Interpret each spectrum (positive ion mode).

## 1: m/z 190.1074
**Strong** 173.081 [C8H13O4+ loss of NH3]; 155.070 [C8H11O3+ loss of H2O + NH3]; 127.075 [C7H11O2+ loss of CH5NO2]; 123.044 [C7H7O2+ loss of CH9NO2]; 159.065 [C7H11O4+ loss of CH5N]; 141.055 [C7H9O3+ loss of CH7NO]; 155.107; 113.060 [C6H9O2+ loss of C2H7NO2]; 85.065 [C5H9O+]; 95.049 [C6H7O+ loss of C2H9NO3]; 129.091 [C7H13O2+ loss of CH3NO2]
**Weak** 137.096; 162.055; 130.086; 162.091; 120.081; 109.101; 172.076; 99.044 [C5H7O2+ loss of C3H9NO2]; 95.085 [C7H11+ loss of CH5NO4]
Composition C8H16NO4+; not identified further. Estimated probability 1.00. Elutes at 10.1 min.

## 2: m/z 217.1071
**Strong** 217.107 [C10H17O5+ precursor]; 173.081 [C8H13O4+ loss of C2H4O]; 155.070 [C8H11O3+ loss of C2H6O2]; 111.117 [C8H15+]; 111.044 [C6H7O2+]; 69.070 [C5H9+]; 129.055 [C6H9O3+ loss of C4H8O2]; 139.075 [C8H11O2+ loss of C2H6O3]; 199.097 [C10H15O4+ loss of H2O]; 89.060 [C4H9O2+]; 167.070 [C9H11O3+ loss of CH6O2]; 168.066; 139.039 [C7H7O3+ loss of C3H10O2]
**Weak** 101.060 [C5H9O2+]; 121.065 [C8H9O+ loss of C2H8O4]; 83.049 [C5H7O+]; 149.060 [C9H9O2+ loss of CH8O3]; 157.050 [C7H9O4+ loss of C3H8O]; 153.091 [C9H13O2+ loss of CH2O2 + H2O]; 129.127 [C8H17O+ loss of C2O4]; 93.070 [C7H9+]; 181.086 [C10H13O3+ loss of 2 H2O]; 127.076 [C7H11O2+ loss of C3H6O3]; 55.055 [C4H7+]; 189.091; 111.081 [C7H11O+]; 171.117; 143.086; 171.081; 182.090; 129.070; 185.081 [C9H13O4+ loss of CH4O]; 125.060 [C7H9O2+ loss of C3H8O3]; 129.091 [C7H13O2+ loss of C3H4O3]; 157.102; 143.070 [C7H11O3+ loss of C3H6O2]
Tentative composition C10H17O5+. Estimated probability 0.82. Elutes at 10.1 min.

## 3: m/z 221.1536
**Strong** 193.159 [C13H21O+ loss of CO]; 221.154 [C14H21O2+ precursor]; 161.096 [C11H13O+ loss of C3H8O]; 165.091 [C10H13O2+ loss of C4H8]; 111.080 [C7H11O+]; 137.096 [C9H13O+ loss of C5H8O]; 175.148 [C13H19+ loss of CH2O2]; 109.101 [C8H13+]; 153.091 [C9H13O2+ loss of C5H8]; 57.070 [C4H9+]; 133.101 [C10H13+ loss of C4H8O2]; 121.065 [C8H9O+]; 175.075; 107.086 [C8H11+]; 147.081 [C10H11O+ loss of C4H10O]; 175.112 [C12H15O+ loss of C2H6O]; 203.143 [C14H19O+ loss of H2O]; 161.060; 119.086 [C9H11+]; 193.086; 203.070; 135.081 [C9H11O+ loss of C5H10O]; 203.179; 203.107; 179.107 [C11H15O2+ loss of C3H6]; 83.086 [C6H11+]; 121.101 [C9H13+]; 135.117 [C10H15+ loss of C4H6O2]; 215.759; 105.070 [C8H9+]; 123.081 [C8H11O+ loss of C6H10O]; 151.112 [C10H15O+ loss of C4H6O]; 93.070 [C7H9+]; 154.058; 95.086 [C7H11+]; 133.065 [C9H9O+ loss of C5H12O]
Composition C14H21O2+; not identified further. Estimated probability 1.00. Elutes at 10.2 min.

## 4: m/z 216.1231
**Strong** 181.086 [C10H13O3+ loss of H2O + NH3]; 199.097 [C10H15O4+ loss of NH3]; 139.075 [C8H11O2+ loss of C2H7NO2]; 216.124 [C10H18NO4+ precursor]; 163.075 [C10H11O2+ loss of 2 H2O + NH3]; 113.060 [C6H9O2+]; 184.097 [C9H14NO3+ loss of CH4O]; 153.091 [C9H13O2+ loss of CH5NO2]; 156.074; 128.115; 104.071; 135.081 [C9H11O+ loss of CH7NO3]; 95.049 [C6H7O+]; 156.102 [C8H14NO2+ loss of C2H4O2]; 156.011
**Weak** 142.087; 188.071; 184.006; 124.076; 127.112 [C8H15O+ loss of C2H3NO3]; 198.112 [C10H16NO3+ loss of H2O]; 166.058; 93.070 [C7H9+]; 128.079; 99.044 [C5H7O2+]; 155.071 [C8H11O3+ loss of C2H7NO]; 188.107; 199.134; 109.101 [C8H13+]; 97.065 [C6H9O+]; 114.091; 198.055; 123.081 [C8H11O+ loss of C2H7NO3]; 156.066 [C7H10NO3+ loss of C3H8O]; 184.061; 109.064 [C7H9O+]
Composition C10H18NO4+; not identified further. Estimated probability 1.00. Elutes at 10.2 min.

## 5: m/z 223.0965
**Strong** 149.023 [C8H5O3+ loss of C4H10O]; 103.075 [C5H11O2+]; 59.049 [C3H7O+]; 177.055 [C10H9O3+ loss of C2H6O]; 223.096 [C12H15O4+ precursor]
**Weak** 163.075 [C10H11O2+ loss of C2H4O2]; 177.091 [C11H13O2+ loss of CH2O2]; 205.086 [C12H13O3+ loss of H2O]; 205.097; 135.081 [C9H11O+ loss of C3H4O3]; 147.102; 161.096 [C11H13O+ loss of CH2O3]; 149.096 [C10H13O+ loss of C2H2O3]; 205.122
Likely formula C12H14O4 ([M+H]+, ion C12H15O4+). Estimated probability 0.96. Elutes at 10.2 min.
Ranked candidates for C12H14O4 [M+H]+: Diethyl phthalate, CCOC(=O)c1ccccc1C(=O)OCC (0.18) | none of these (0.82)

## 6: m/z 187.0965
**Strong** 127.075 [C7H11O2+ loss of C2H4O2]; 95.049 [C6H7O+ loss of C3H8O3]; 155.070 [C8H11O3+ loss of CH4O]; 109.065 [C7H9O+ loss of C2H6O3]
**Weak** 169.086 [C9H13O3+ loss of H2O]
Composition C9H15O4+; not identified further. Estimated probability 1.00. Elutes at 10.2 min.

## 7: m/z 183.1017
**Strong** 183.102 [C10H15O3+ precursor]; 105.034 [C7H5O+ loss of C3H10O2]; 137.096 [C9H13O+ loss of CH2O2]; 165.091 [C10H13O2+ loss of H2O]; 123.081 [C8H11O+ loss of C2H4O2]; 95.086 [C7H11+ loss of C3H4O3]; 109.101 [C8H13+ loss of C2H2O3]; 121.101 [C9H13+ loss of CH2O3]; 123.117; 123.044 [C7H7O2+ loss of C3H8O]; 119.086 [C9H11+ loss of CH2O2 + H2O]
**Weak** 147.081 [C10H11O+ loss of 2 H2O]; 81.070 [C6H9+]; 93.070 [C7H9+ loss of C3H6O3]; 109.065 [C7H9O+ loss of C3H6O2]; 165.128; 137.133; 95.049 [C6H7O+ loss of C4H8O2]; 98.984; 151.039; 147.117; 99.044 [C5H7O2+ loss of C5H8O]; 137.060 [C8H9O2+ loss of C2H6O]; 127.016; 105.070 [C8H9+ loss of C2H6O3]; 57.070 [C4H9+]; 67.054 [C5H7+]; 107.086 [C8H11+ loss of C2H4O3]; 125.060 [C7H9O2+ loss of C3H6O]; 155.107 [C9H15O2+ loss of CO]
Likely formula C10H14O3 ([M+H]+, ion C10H15O3+). Estimated probability 0.72. Elutes at 10.2 min.

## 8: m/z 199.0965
**Strong** 181.086 [C10H13O3+ loss of H2O]; 139.039 [C7H7O3+ loss of C3H8O]; 111.117 [C8H15+ loss of C2O4]; 139.076 [C8H11O2+ loss of C2H4O2]; 69.070 [C5H9+]; 163.075 [C10H11O2+ loss of 2 H2O]; 153.091 [C9H13O2+ loss of CH2O2]; 135.081 [C9H11O+ loss of CH2O2 + H2O]; 95.049 [C6H7O+]; 167.034; 199.097 [C10H15O4+ precursor]; 93.070 [C7H9+]; 167.070 [C9H11O3+ loss of CH4O]; 111.081 [C7H11O+ loss of C3H4O3]; 83.086 [C6H11+]; 107.086 [C8H11+ loss of C2H4O4]; 121.065 [C8H9O+ loss of C2H6O3]; 99.044 [C5H7O2+]; 125.096 [C8H13O+ loss of C2H2O3]; 97.065 [C6H9O+]; 111.044 [C6H7O2+ loss of C4H8O2]; 123.081 [C8H11O+ loss of C2H4O3]; 55.055 [C4H7+]; 181.122
**Weak** 125.060 [C7H9O2+ loss of C3H6O2]; 97.101 [C7H13+]; 163.148; 121.101 [C9H13+ loss of CH2O4]; 149.060 [C9H9O2+ loss of CH6O2]; 181.159; 163.112; 157.050 [C7H9O4+ loss of C3H6]; 81.070 [C6H9+]; 95.086 [C7H11+]; 71.049 [C4H7O+]; 83.049 [C5H7O+]
Composition C10H15O4+; not identified further. Estimated probability 1.00. Elutes at 10.2 min.

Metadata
Source given for the study: environmental samples
Study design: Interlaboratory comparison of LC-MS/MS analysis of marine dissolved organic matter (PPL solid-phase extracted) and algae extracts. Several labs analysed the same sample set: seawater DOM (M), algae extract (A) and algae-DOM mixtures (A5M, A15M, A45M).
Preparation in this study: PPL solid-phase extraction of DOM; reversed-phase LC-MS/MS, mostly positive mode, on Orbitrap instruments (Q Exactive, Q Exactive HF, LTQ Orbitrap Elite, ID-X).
Sample: method: laboratory 24; extract: PPL solid-phase extraction; material: algae extract 15% in marine DOM
Study: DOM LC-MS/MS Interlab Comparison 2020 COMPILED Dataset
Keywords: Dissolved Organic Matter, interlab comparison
